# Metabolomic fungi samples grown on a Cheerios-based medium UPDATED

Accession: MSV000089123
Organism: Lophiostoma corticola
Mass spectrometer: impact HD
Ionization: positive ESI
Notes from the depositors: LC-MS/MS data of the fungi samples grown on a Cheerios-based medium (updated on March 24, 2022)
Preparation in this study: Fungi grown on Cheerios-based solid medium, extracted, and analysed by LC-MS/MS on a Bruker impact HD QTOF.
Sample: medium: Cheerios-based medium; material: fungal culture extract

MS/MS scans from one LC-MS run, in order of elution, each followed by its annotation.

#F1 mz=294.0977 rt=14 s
124.0391 100 C6H6NO2+
294.0982 93 C14H16NO6+ (precursor)
141.0544 75 C7H9O3+
125.0597 37 C7H9O2+
139.0395 27 C7H7O3+
129.0176 24 C5H5O4+
153.0563 23
101.0238 15 C4H5O3+
210.0770 13 C10H12NO4+ (loss of C4H4O2)
202.1074 12
68.9972 12 C3HO2+
97.0642 10 C6H9O+
113.0601 10 C6H9O2+
123.0551 9
145.0509 7
111.0430 6
171.0655 5 C8H11O4+
82.0415 5
Result: Formula C14H15NO6 ([M+H]+), rings plus double bonds: 8. No structure assigned.

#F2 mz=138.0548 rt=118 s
92.0496 100 C6H6N+ (loss of CH2O2)
120.0443 77 C7H6NO+ (loss of H2O)
65.0387 20 C5H5+ (loss of C2H3NO2)
93.0521 8
121.0466 4
66.0432 3
Result: 2-Aminobenzoic acid, C7H7NO2, [M+H]+, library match (level 2). SMILES Nc1ccccc1C(=O)O Alternative with the same formula: 2-Pyridylacetic acid (O=C(O)Cc1ccccn1).

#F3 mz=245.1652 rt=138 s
217.1707 100 C14H21N2+ (loss of CO)
134.0966 39 C9H12N+
84.0812 35 C5H10N+
91.0545 32 C7H7+
117.0696 20 C9H9+
200.1443 15 C14H18N+ (loss of CH3NO)
218.1731 14
132.0801 4 C9H10N+
120.0806 4
245.1661 4 C15H21N2O+ (precursor)
86.0978 3
115.0585 3
96.0832 3
118.0731 2
126.1131 2
Result: Ion C15H21N2O+, likely [M+H]+ of C15H20N2O; structure open. Confidence 0.96.
Structure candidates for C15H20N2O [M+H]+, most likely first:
Verruculotoxin, OC1=NC(Cc2ccccc2)CN2CCCCC12, p=36%
not listed, p=64%

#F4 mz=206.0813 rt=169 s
130.0648 100 C9H8N+ indolylmethyl (quinolinium)
118.0649 70 C8H8N+ (loss of C3H4O3)
170.0598 23 C11H8NO+ (loss of 2 H2O)
146.0596 21 C9H8NO+ (loss of C2H4O2)
115.0537 20 C9H7+ (loss of C2H5NO3)
131.0703 20
142.0648 18 C10H8N+ (loss of CH2O2 + H2O)
143.0722 18 C10H9N+•
117.0564 16
132.0800 15 C9H10N+ (loss of C2H2O3)
144.0810 13 C10H10N+ (loss of CH2O3)
188.0717 11 C11H10NO2+ (loss of H2O)
91.0542 8 C7H7+
160.0758 7 C10H10NO+ (loss of CH2O2)
119.0673 4
103.0547 3 C8H7+
171.0642 2
133.0837 2
Result: C11H11NO3, seen as [M+H]+. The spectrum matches Indolelactic acid, [nH]1cc(CC(O)C(=O)O)c2ccccc12 (MSI level 2).

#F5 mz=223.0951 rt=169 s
177.0916 100 C11H13O2+ (loss of CH2O2)
162.0675 76 C10H10O2+•
163.0754 51 C10H11O2+ (loss of C2H4O2)
121.0649 36 C8H9O+
159.0825 19
205.0846 17
149.0953 14 C10H13O+ (loss of C2H2O3)
131.0863 14 C10H11+ (loss of C2H4O4)
130.0655 12
187.0766 10
118.0648 10
178.0932 10
146.0590 8
161.0602 8 C10H9O2+ (loss of C2H6O2)
176.0792 7
149.0608 7
91.0537 7 C7H7+
116.0604 6
Result: The ion is C12H15O4+. Confidence 0.92.

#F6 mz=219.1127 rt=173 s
173.1078 100 C11H13N2+ (loss of CH2O2)
201.1024 91 C12H13N2O+ (loss of H2O)
174.1122 18
132.0805 18 C9H10N+ (loss of C3H5NO2)
157.0791 16
146.0853 15
121.0761 13 C7H9N2+ (loss of C5H6O2)
158.0842 13 C10H10N2+•
183.0925 12 C12H11N2+ (loss of 2 H2O)
202.1014 11
147.0916 11 C9H11N2+ (loss of C3H4O2)
120.0814 11 C8H10N+ (loss of C4H5NO2)
119.0584 10
117.0574 9
118.0641 9
143.0651 8
123.0807 8
185.0693 8
Result: Ion C12H15N2O2+, likely [M+H]+ of C12H14N2O2; structure open. Confidence 0.95.
Structure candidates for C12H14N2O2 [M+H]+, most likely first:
[5-[(3,6-dimethylpyrazin-2-yl)methyl]furan-2-yl]methanol, Cc1cnc(C)c(Cc2ccc(CO)o2)n1, p=6%
[5-[(3,5-dimethylpyrazin-2-yl)methyl]furan-2-yl]methanol, Cc1cnc(Cc2ccc(CO)o2)c(C)n1, p=5%
not listed, p=89%

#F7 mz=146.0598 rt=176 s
91.0543 100 C7H7+ (loss of C2HNO)
117.0570 84 C8H7N+•
118.0644 81 C8H8N+ (loss of CO)
92.0566 13
119.0671 6
65.0379 5 C5H5+ (loss of C4H3NO)
122.0208 3
90.0443 3
116.0455 3
Result: The ion is C9H8NO+. Confidence 1.00.

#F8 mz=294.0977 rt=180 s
158.0601 100 C10H8NO+
186.0552 52 C11H8NO2+
176.0709 34 C10H10NO2+
174.0546 32 C10H8NO2+
230.0815 20 C13H12NO3+ (loss of CH2O2 + H2O)
130.0650 14 C9H8N+
184.0749 10 C12H10NO+
212.0719 10
120.0447 10 C7H6NO+
111.0456 10
159.0589 9
168.0813 7 C12H10N+
123.0788 7
148.0391 7 C8H6NO2+
122.0606 7 C7H8NO+
179.0687 7
237.1105 7
139.0390 6 C7H7O3+
Result: Ion C14H16NO6+, likely [M+H]+ of C14H15NO6; structure open. Confidence 0.70.

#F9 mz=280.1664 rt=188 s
121.0757 100 C7H9N2+
139.0865 67 C7H11N2O+
149.0707 48 C8H9N2O+
123.0900 20
280.1650 13 C14H22N3O3+ (precursor)
234.1606 9 C13H20N3O+ (loss of CH2O2)
163.0504 9 C8H7N2O2+
167.0832 7
122.0792 6
140.0896 6
86.0966 6 C5H12N+
80.0496 5 C5H6N+
150.0746 4
81.0461 3
152.0317 3
134.0217 2
219.1132 2
108.0679 2
Result: Ion C14H22N3O3+, likely [M+H]+ of C14H21N3O3; structure open. Confidence 0.99.
Structure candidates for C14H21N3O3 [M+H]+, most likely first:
Cc1nc(C)c(C(=O)NC(CC(C)C)C(=O)O)nc1C, p=7%
CCC(C)C(NC(=O)c1nc(C)c(C)nc1C)C(=O)O, p=4%
not listed, p=89%

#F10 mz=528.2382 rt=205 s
528.2365 100 C25H31FN7O5+ (precursor)
482.2332 41 C24H29FN7O3+ (loss of CH2O2)
484.2463 28 C24H31FN7O3+ (loss of CO2)
123.0418 24
181.0843 22
209.0782 20 C7H9N6O2+
483.2278 18
323.1487 16 C10H20FN6O5+
237.1093 14 C9H13N6O2+
511.2348 13 C25H30FN7O4+•
510.2283 13 C25H29FN7O4+ (loss of H2O)
139.0732 12
267.1203 12
223.0934 11 C8H11N6O2+
327.1881 10 C20H24FN2O+
225.1134 10
253.1058 10 C6H14FN6O4+
269.1286 10
Result: Ion C25H31FN7O5+; neutral C25H30FN7O5, RDBE 14; structure open.

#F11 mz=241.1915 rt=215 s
100.1122 100 C6H14N+
168.1744 55 C11H22N+ (loss of C2H3NO2)
128.1062 44 C7H14NO+
154.1586 39 C10H20N+ (loss of C3H5NO2)
213.1965 30 C12H25N2O+ (loss of CO)
241.1909 29 C13H25N2O2+ (precursor)
114.0907 24 C6H12NO+
86.0607 13 C4H8NO+
182.1546 11 C11H20NO+ (loss of C2H5NO)
112.1113 10 C7H14N+
72.0444 9 C3H6NO+
86.0979 9
127.0499 8 C5H7N2O2+
196.1700 8 C12H22NO+ (loss of CH3NO)
101.1153 8
169.1788 6
98.0954 6
155.1633 5
Result: Ion C13H25N2O2+, likely [M+H]+ of C13H24N2O2; structure open. Confidence 0.95.
Structure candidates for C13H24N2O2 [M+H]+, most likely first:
1-methyl-3,6-bis(2-methylpropyl)piperazine-2,5-dione, CC(C)CC1NC(=O)C(CC(C)C)N(C)C1=O, p=35%
CCC(C)C1NC(=O)C(CC(C)C)N(C)C1=O, p=5%
CCC(C)C1C(=O)NC(CC(C)C)C(=O)N1C, p=5%
not listed, p=55%

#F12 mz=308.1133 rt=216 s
132.0441 100 C8H6NO+
150.0549 13 C8H8NO2+
133.0474 9
121.1007 3
118.0497 2
246.2225 2
278.2112 2
135.1163 2
107.0854 2
262.2166 2
Result: Ion formula probably C15H18NO6+. Confidence 0.63.
Structure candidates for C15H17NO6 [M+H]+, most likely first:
Ochraspergillic acid A, COC1=CC(=O)OC1(O)C(C)CNc1ccccc1C(=O)O, p=30%
Ochraspergillic acid B, COC1=CC(=O)OC1(O)C(C)CNc1ccc(C(=O)O)cc1, p=8%
not listed, p=62%
